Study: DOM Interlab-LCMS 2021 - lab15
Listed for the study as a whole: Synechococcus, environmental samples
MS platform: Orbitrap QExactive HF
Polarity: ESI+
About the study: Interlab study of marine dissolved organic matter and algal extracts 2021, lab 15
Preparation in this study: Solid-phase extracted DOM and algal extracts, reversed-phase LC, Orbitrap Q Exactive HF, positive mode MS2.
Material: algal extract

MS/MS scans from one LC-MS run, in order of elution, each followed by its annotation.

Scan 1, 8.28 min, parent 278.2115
278.2116 (100) C17H28NO2+ (precursor)
260.2009 (9) C17H26NO+ (loss of H2O)
246.1853 (5) C16H24NO+ (loss of CH4O)
260.1645 (5)
122.0813 (2)
260.1283 (2)
118.0865 (1) C5H12NO2+
246.1489 (1)
232.2061 (1) C16H26N+ (loss of CH2O2)
219.7475 (1)
ID: Composition C17H28NO2+; not identified further.

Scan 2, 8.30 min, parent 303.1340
257.1285 (100) C15H17N2O2+ (loss of CH2O2)
303.1344 (30) C16H19N2O4+ (precursor)
229.1336 (12) C14H17N2O+ (loss of C2H2O3)
285.1235 (11) C16H17N2O3+ (loss of H2O)
259.1444 (4) C15H19N2O2+ (loss of CO2)
ID: C16H19N2O4+; most likely C16H18N2O4 as [M+H]+. No structure assigned.
Ranked candidates for C16H18N2O4 [M+H]+: C=CC1=C(C)C(=CC2=C(C)C(CCC(=O)O)C(=O)N2)NC1=O, p=0.10 | CCC1=C(C)C(=O)NC1=CC1=NC(=O)C(CCC(=O)O)=C1C (in silico), p=0.07 | none of these, p=0.83

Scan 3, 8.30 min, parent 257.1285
257.1287 (100) C15H17N2O2+ (precursor)
229.1336 (43) C14H17N2O+ (loss of CO)
229.0974 (4) C13H13N2O2+ (loss of C2H4)
242.1051 (4)
212.1071 (4) C14H14NO+ (loss of CH3NO)
228.0898 (3)
214.1226 (3) C14H16NO+ (loss of HNCO)
201.1383 (3)
115.1232 (3)
173.0711 (2) C10H9N2O+ (loss of C5H8O)
ID: Composition C15H17N2O2+; not identified further.
